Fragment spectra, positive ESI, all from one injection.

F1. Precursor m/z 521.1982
103.0533[372] <C8H7+>
104.0570[45]
105.0689[51] <C8H9+>
117.0334[27]
122.0807[41]
131.0489[1000] <C9H7O+>
132.0522[113]
132.0648[21]
133.0643[54] <C9H9O+>
135.0440[49] <C8H7O2+>
137.0589[44] <C8H9O2+>
145.0285[53] <C9H5O2+>
161.0599[281] <C10H9O2+>
162.0631[30]
163.0387[463] <C9H7O3+>
163.0752[665] <C10H11O2+>
164.0420[65]
164.0789[82]
175.0744[23]
187.0750[30]
311.1296[21]
Annotation: Composition C26H33O11+; not identified further. Elutes at 119 s.

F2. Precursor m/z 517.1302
117.0329[86] <C8H5O+>
135.0435[141] <C8H7O2+>
145.0279[137] <C9H5O2+>
163.0386[1000] <C9H7O3+>
164.0421[91]
319.0812[64] <C16H15O7+ loss of C9H10O5>
499.1232[122] <C25H23O11+ loss of H2O>
500.1266[34]
Annotation: C25H24O12, seen as [M+H]+. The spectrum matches Isochlorogenic acid A, O=C(C=Cc1ccc(O)c(O)c1)OC1CC(O)(C(=O)O)CC(OC(=O)C=Cc2ccc(O)c(O)c2)C1O (MSI level 2). Alternative with the same formula: 3,4-di-O-caffeoylquinic acid (O=C(C=Cc1ccc(O)c(O)c1)OC1CC(O)(C(=O)O)CC(O)C1OC(=O)C=Cc1ccc(O)c(O)c1). Elutes at 163 s.

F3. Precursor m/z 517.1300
117.0330[75] <C8H5O+>
135.0437[123] <C8H7O2+>
145.0281[130] <C9H5O2+>
163.0387[1000] <C9H7O3+>
164.0422[91]
319.0814[32] <C16H15O7+ loss of C9H10O5>
499.1235[48] <C25H23O11+ loss of H2O>
Annotation: Level 2: Isochlorogenic acid A | C25H24O12 | [M+H]+ | O=C(C=Cc1ccc(O)c(O)c1)OC1CC(O)(C(=O)O)CC(OC(=O)C=Cc2ccc(O)c(O)c2)C1O The spectrum does not separate it from 3,4-di-O-caffeoylquinic acid (O=C(C=Cc1ccc(O)c(O)c1)OC1CC(O)(C(=O)O)CC(O)C1OC(=O)C=Cc1ccc(O)c(O)c1). Elutes at 165 s.

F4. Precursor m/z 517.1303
117.0328[76] <C8H5O+>
135.0435[123] <C8H7O2+>
145.0279[122] <C9H5O2+>
163.0386[1000] <C9H7O3+>
164.0421[91]
319.0812[31] <C16H15O7+ loss of C9H10O5>
499.1234[48] <C25H23O11+ loss of H2O>
Annotation: Putatively Isochlorogenic acid A (C25H24O12, [M+H]+): O=C(C=Cc1ccc(O)c(O)c1)OC1CC(O)(C(=O)O)CC(OC(=O)C=Cc2ccc(O)c(O)c2)C1O Alternative with the same formula: 3,4-di-O-caffeoylquinic acid (O=C(C=Cc1ccc(O)c(O)c1)OC1CC(O)(C(=O)O)CC(O)C1OC(=O)C=Cc1ccc(O)c(O)c1). Elutes at 166 s.

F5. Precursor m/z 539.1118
107.0487[5]
117.0327[27] <C8H5O+>
122.0808[8]
135.0436[43] <C8H7O2+>
145.0281[33] <C9H5O2+>
146.0314[5]
163.0385[213] <C9H7O3+>
164.0420[32]
185.0218[13]
197.0423[8]
215.0527[13] <C7H12NaO6+>
359.0730[31] <C16H16NaO8+ loss of C9H8O4>
377.0841[198]
378.0872[40]
379.0896[6]
493.1110[5]
521.1064[19]
522.1083[7]
537.0995[11]
539.1155[1000] <C25H24NaO12+ (precursor)>
Annotation: Composition C25H24NaO12+; not identified further. Elutes at 172 s.

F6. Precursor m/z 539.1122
117.0330[18] <C8H5O+>
122.0808[39]
135.0433[30] <C8H7O2+>
145.0280[39] <C9H5O2+>
146.0313[6]
163.0387[178] <C9H7O3+>
164.0420[27]
185.0199[10] <C9H6NaO3+>
215.0528[6]
287.0554[13]
359.0736[46] <C16H16NaO8+ loss of C9H8O4>
360.0768[8]
377.0844[166]
378.0877[29]
379.0882[6]
493.1089[5]
521.1040[18] <C25H22NaO11+ loss of H2O>
537.1014[8]
539.1159[1000] <C25H24NaO12+ (precursor)>
Annotation: Composition C25H24NaO12+; not identified further. Elutes at 174 s.

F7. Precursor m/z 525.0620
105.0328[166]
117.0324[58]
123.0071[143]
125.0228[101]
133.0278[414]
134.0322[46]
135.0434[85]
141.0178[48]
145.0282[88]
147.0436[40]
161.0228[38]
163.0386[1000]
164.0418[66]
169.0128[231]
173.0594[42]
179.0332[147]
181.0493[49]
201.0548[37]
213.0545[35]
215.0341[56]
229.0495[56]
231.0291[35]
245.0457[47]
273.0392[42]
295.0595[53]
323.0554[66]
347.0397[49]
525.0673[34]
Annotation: No annotation. Elutes at 177 s.

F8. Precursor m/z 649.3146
119.0852[6]
122.0805[8]
147.0647[5]
163.0387[6]
173.1323[7]
185.0418[29] <C6H10NaO5+>
255.2110[16] <C19H27+>
256.2147[11]
301.2167[32]
302.2200[33]
303.2234[6]
319.2273[14]
320.2303[16]
466.2878[10]
487.2670[241]
488.2700[62]
489.2729[10]
565.2847[6]
565.7863[5]
649.3195[1000] <C32H50NaO12+ (precursor)>
Annotation: C32H50NaO12+; most likely C32H50O12 as [M+Na]+. No structure assigned. Class: Prenol lipids. Elutes at 193 s.
Chance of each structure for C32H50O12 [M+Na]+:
- 0.15 C=C1C2CCC3C4(C)CCCC(C)(C(=O)OC5OC(CO)C(O)C(O)C5O)C4CCC3(C2)C1OC1OC(C)C(O)C(O)C1O
- 0.08 C=C1CC23CCC4C(C)(C(=O)OC5OC(CO)C(O)C(O)C5O)CCCC4(C)C2CC(OC2OC(C)C(O)C(O)C2O)C1C3 (in silico)
- 0.06 C=C1CC23CCC4C(C)(C(=O)OC5OC(CO)C(O)C(O)C5O)CCCC4(C)C2CCC1(OC1CC(O)C(O)C(CO)O1)C3
- 0.04 C=C1CC23CCC4C(C)(C(=O)OC5OC(CO)C(O)C(O)C5O)CCCC4(C)C2CCC1(OC1OC(CO)CC(O)C1O)C3
- 0.67 none of these

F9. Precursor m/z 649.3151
104.0699[7]
122.0808[44]
147.1171[6]
163.0388[8]
173.1330[5]
185.0420[30] <C6H10NaO5+>
187.0584[5]
255.2108[13] <C19H27+>
256.2151[8]
301.2169[25]
302.2198[17]
319.2270[12] <C20H31O3+>
320.2297[13]
466.2890[6]
487.2670[227]
488.2705[63]
489.2734[14]
649.3197[1000] <C32H50NaO12+ (precursor)>
Annotation: C32H50NaO12+; most likely C32H50O12 as [M+Na]+. No structure assigned. Class: Prenol lipids. Elutes at 196 s.
Chance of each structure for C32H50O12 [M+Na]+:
- 0.15 C=C1C2CCC3C4(C)CCCC(C)(C(=O)OC5OC(CO)C(O)C(O)C5O)C4CCC3(C2)C1OC1OC(C)C(O)C(O)C1O
- 0.08 C=C1CC23CCC4C(C)(C(=O)OC5OC(CO)C(O)C(O)C5O)CCCC4(C)C2CC(OC2OC(C)C(O)C(O)C2O)C1C3 (in silico)
- 0.06 C=C1CC23CCC4C(C)(C(=O)OC5OC(CO)C(O)C(O)C5O)CCCC4(C)C2CCC1(OC1CC(O)C(O)C(CO)O1)C3
- 0.04 C=C1CC23CCC4C(C)(C(=O)OC5OC(CO)C(O)C(O)C5O)CCCC4(C)C2CCC1(OC1OC(CO)CC(O)C1O)C3
- 0.67 none of these

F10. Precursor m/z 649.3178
104.0708[6]
119.0852[6]
122.0805[76]
145.0282[6]
145.0998[5]
147.1179[6]
163.0389[22] <C9H7O3+>
185.0414[31] <C6H10NaO5+>
187.0564[10] <C6H12NaO5+>
255.2111[14]
256.2125[7]
301.2166[22]
302.2199[16]
319.2265[6]
333.0758[5]
466.2877[8]
487.2663[215] <C26H40NaO7+ loss of C6H10O5>
488.2695[65]
489.2719[11]
649.3189[1000] <C32H50NaO12+ (precursor)>
Annotation: C32H50NaO12+; most likely C32H50O12 as [M+Na]+. No structure assigned. Class: Prenol lipids. Elutes at 205 s.
Chance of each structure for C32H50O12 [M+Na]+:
- 0.15 C=C1C2CCC3C4(C)CCCC(C)(C(=O)OC5OC(CO)C(O)C(O)C5O)C4CCC3(C2)C1OC1OC(C)C(O)C(O)C1O
- 0.08 C=C1CC23CCC4C(C)(C(=O)OC5OC(CO)C(O)C(O)C5O)CCCC4(C)C2CC(OC2OC(C)C(O)C(O)C2O)C1C3 (in silico)
- 0.06 C=C1CC23CCC4C(C)(C(=O)OC5OC(CO)C(O)C(O)C5O)CCCC4(C)C2CCC1(OC1CC(O)C(O)C(CO)O1)C3
- 0.04 C=C1CC23CCC4C(C)(C(=O)OC5OC(CO)C(O)C(O)C5O)CCCC4(C)C2CCC1(OC1OC(CO)CC(O)C1O)C3
- 0.67 none of these

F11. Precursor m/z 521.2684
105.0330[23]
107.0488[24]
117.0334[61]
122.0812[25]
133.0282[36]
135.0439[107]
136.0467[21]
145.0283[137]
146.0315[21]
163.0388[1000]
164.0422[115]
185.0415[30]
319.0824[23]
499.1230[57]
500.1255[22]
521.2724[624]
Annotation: No confident match or formula. Elutes at 215 s.

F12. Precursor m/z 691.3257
111.0436[34] <C6H7O2+>
112.0468[5]
129.0540[12] <C6H9O3+>
147.1162[6]
163.0397[5]
171.0650[21] <C8H11O4+>
172.0688[6]
185.0418[22] <C6H10NaO5+>
189.0757[91] <C8H13O5+>
190.0793[18]
227.0522[6]
255.2108[17] <C19H27+>
256.2146[10]
301.2162[21] <C20H29O2+>
302.2193[15]
529.2771[209]
530.2800[60]
531.2828[10]
607.2939[5]
691.3293[1000] <C34H52NaO13+ (precursor)>
Annotation: C34H52NaO13+; most likely C34H52O13 as [M+Na]+. No structure assigned. Class: Prenol lipids. Elutes at 223 s.

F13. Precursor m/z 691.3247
111.0433[13] <C6H7O2+>
119.0852[7]
129.0542[25] <C6H9O3+>
145.1015[6]
147.1157[5]
171.0658[9]
185.0419[26] <C6H10NaO5+>
189.0757[40] <C8H13O5+>
190.0794[9]
229.0685[8]
255.2111[15]
256.2138[10]
301.2165[39] <C20H29O2+>
302.2196[25]
319.2271[8]
373.1104[6]
529.2773[216]
530.2805[68]
531.2841[11]
691.3299[1000] <C34H52NaO13+ (precursor)>
Annotation: C34H52NaO13+; most likely C34H52O13 as [M+Na]+. No structure assigned. Class: Prenol lipids. Elutes at 225 s.

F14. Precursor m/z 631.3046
99.0796[64] <C6H11O+>
111.0440[28] <C6H7O2+>
122.0803[29]
129.0544[14]
163.0380[10]
227.1272[58] <C12H19O4+>
228.1308[27]
245.1385[84] <C12H21O5+>
246.1421[36]
267.1209[15]
285.1310[61] <C12H22NaO6+>
286.1346[10]
369.1686[10]
387.1778[11]
569.3079[36] <C31H46NaO8+ loss of CH2O3>
570.3116[12]
587.3182[477] <C31H48NaO9+ loss of CO2>
588.3218[164]
589.3246[27]
631.3081[1000] <C32H48NaO11+ (precursor)>
Annotation: C32H48NaO11+; most likely C32H48O11 as [M+Na]+. No structure assigned. Class: Prenol lipids. Elutes at 240 s.

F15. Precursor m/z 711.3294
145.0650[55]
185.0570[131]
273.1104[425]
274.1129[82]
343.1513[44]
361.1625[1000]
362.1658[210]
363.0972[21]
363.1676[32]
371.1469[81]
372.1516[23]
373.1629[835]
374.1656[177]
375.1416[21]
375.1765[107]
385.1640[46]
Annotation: No annotation. Elutes at 338 s.

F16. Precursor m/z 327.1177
98.9835[13]
123.0401[7]
145.0647[20] <C10H9O+ loss of C7H11NaO4>
163.0399[6]
165.0520[158] <C7H10NaO3+ loss of C10H10O2>
185.0571[100] <C10H10NaO2+ loss of C7H10O3>
186.0601[11]
267.0993[245] <C15H16NaO3+ loss of C2H4O2>
268.1034[28]
281.2977[6]
325.3214[27]
327.1207[1000] <C17H20NaO5+ (precursor)>
Annotation: C17H20NaO5+; most likely C17H20O5 as [M+Na]+. No structure assigned. Elutes at 352 s.
Chance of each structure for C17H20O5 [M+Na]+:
- 0.18 9-acetoxy-8,10-epoxythymol 3-O-tiglate, CC=C(C)C(=O)Oc1cc(C)ccc1C1(COC(C)=O)CO1
- 0.82 none of these

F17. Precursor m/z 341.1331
117.0688[11]
123.0416[10]
135.0029[12]
145.0650[40] <C10H9O+ loss of C8H13NaO4>
146.0698[8]
179.0686[58]
180.0713[7]
181.0831[9]
185.0573[60] <C10H10NaO2+ loss of C8H12O3>
186.0608[17]
255.0963[10]
267.0999[302] <C17H15O3+ loss of CH7NaO2>
268.1041[34]
269.1026[7]
341.1368[1000] <C18H22NaO5+ (precursor)>
Annotation: C18H22NaO5+; most likely C18H22O5 as [M+Na]+. No structure assigned. Elutes at 384 s.
Chance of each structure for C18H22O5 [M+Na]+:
- 0.14 CC=C(C)C(=O)Oc1cc(C)ccc1C1(COC(=O)CC)CO1 (in silico)
- 0.03 CC=C(C)C(=O)OCC(=COC(=O)CC)c1ccc(C)cc1O (in silico)
- 0.83 none of these

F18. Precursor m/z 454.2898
95.0848[64] <C7H11+>
98.9836[32]
105.0696[21]
107.9654[20]
119.0849[21]
133.1009[27]
145.0644[83] <C10H9O+>
145.1001[23]
155.0111[25]
198.0530[23]
216.0636[70]
282.2786[97] <C18H36NO+ loss of C3H9O6P>
313.2744[1000]
314.2783[176]
355.1517[55]
391.1283[91]
392.1344[30]
393.1272[127]
393.2402[120] <C19H38O6P+ loss of C2H7NO>
394.1256[23]
394.2404[27]
413.2673[24]
436.2853[61]
437.2879[32]
454.2935[56] <C21H45NO7P+ (precursor)>
Annotation: lysophosphatidylethanolamine; LPE 16:0; C21H44NO7P; [M+H]+. Branching and the place of the chain on the backbone are not determined. Elutes at 395 s.

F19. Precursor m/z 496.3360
98.9838[28]
104.1065[398] <C5H14NO+>
105.1097[28]
107.9658[15]
124.9994[230] <C2H6O4P+>
158.9642[16]
166.0635[27]
184.0732[713] <C5H15NO4P+>
185.0767[30]
226.9521[62]
355.1541[32]
478.3299[114]
479.3321[23]
493.2289[43]
496.3400[1000] <C24H51NO7P+ (precursor)>
Annotation: Level 3: LPC 16:0 | C24H50NO7P | [M+H]+. Elutes at 402 s.

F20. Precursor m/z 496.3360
98.9838[31] <H4O4P+>
104.1063[567] <C5H14NO+>
105.1101[45]
124.9993[232] <C2H6O4P+>
145.0654[15]
166.0628[21]
184.0732[674] <C5H15NO4P+>
185.0767[54]
226.9524[29]
355.1519[28]
356.1551[14]
478.3299[104]
479.3334[21]
496.3399[1000] <C24H51NO7P+ (precursor)>
Annotation: Lipid: LPC 16:0 (C24H50NO7P, [M+H]+). Elutes at 403 s.

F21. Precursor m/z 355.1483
111.0409[36] <C4H8NaO2+>
115.0536[17]
123.0412[105] <C5H8NaO2+>
145.0644[152] <C10H9O+>
185.0571[316] <C10H10NaO2+ loss of C9H14O3>
186.0605[35]
193.0832[725] <C9H14NaO3+ loss of C10H10O2>
194.0870[70]
255.0993[39] <C14H16NaO3+ loss of C5H8O2>
267.0992[178] <C15H16NaO3+ loss of C4H8O2>
268.1025[27]
353.1362[17]
355.1516[1000] <C19H24NaO5+ (precursor)>
Annotation: C19H24NaO5+; most likely C19H24O5 as [M+Na]+. No structure assigned. Elutes at 406 s.
Chance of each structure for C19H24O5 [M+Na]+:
- 0.34 CC=C(C)C(=O)Oc1cc(C)ccc1C1(COC(=O)C(C)C)CO1
- 0.04 CC=C(C)C(=O)OCC1(c2ccc(C)cc2OC(=O)C(C)C)CO1
- 0.62 none of these

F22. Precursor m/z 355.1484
123.0414[11]
145.0648[10]
185.0576[27] <C10H10NaO2+ loss of C9H14O3>
193.0839[39] <C9H14NaO3+ loss of C10H10O2>
267.0999[282] <C17H15O3+ loss of C2H9NaO2>
268.1034[41]
355.1525[1000] <C19H24NaO5+ (precursor)>
Annotation: C19H24NaO5+; most likely C19H24O5 as [M+Na]+. No structure assigned. Class: Phenol esters. Elutes at 410 s.
Chance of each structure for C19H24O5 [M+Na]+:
- 0.34 CC=C(C)C(=O)Oc1cc(C)ccc1C1(COC(=O)C(C)C)CO1
- 0.04 CC=C(C)C(=O)OCC1(c2ccc(C)cc2OC(=O)C(C)C)CO1
- 0.62 none of these

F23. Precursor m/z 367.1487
123.0417[11]
145.0646[21] <C10H9O+>
185.0569[36] <C10H10NaO2+ loss of C10H14O3>
205.0837[61] <C10H14NaO3+ loss of C10H10O2>
267.0994[364] <C15H16NaO3+ loss of C5H8O2>
268.1028[55]
367.1517[1000] <C20H24NaO5+ (precursor)>
Annotation: C20H24NaO5+; most likely C20H24O5 as [M+Na]+. No structure assigned. Elutes at 431 s.

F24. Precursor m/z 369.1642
123.0411[20] <C5H8NaO2+>
145.0642[11]
185.0569[33] <C10H10NaO2+ loss of C10H16O3>
207.0993[33] <C10H16NaO3+ loss of C10H10O2>
267.0993[315] <C15H16NaO3+ loss of C5H10O2>
268.1024[44]
269.1135[15] <C15H18NaO3+ loss of C5H8O2>
367.1516[68]
369.1674[1000] <C20H26NaO5+ (precursor)>
Annotation: C20H26NaO5+; most likely C20H26O5 as [M+Na]+. No structure assigned. Elutes at 436 s.
Chance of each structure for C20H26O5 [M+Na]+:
- 0.46 CC=C(C)C(=O)Oc1cc(C)ccc1C1(COC(=O)CC(C)C)CO1
- 0.54 none of these

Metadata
Organism: Phlox adsurgens
Mass spectrometer: maXis
Preparation in this study: Aerial material freeze-dried and extracted three times with methanol; analysed on a maXis qTOF mass spectrometer.
Run details: extract: methanol; material: aerial parts; method: maXis qTOF
Title: Phlox absurgens aerial extract
Tags: Plant, Extracts
Accession: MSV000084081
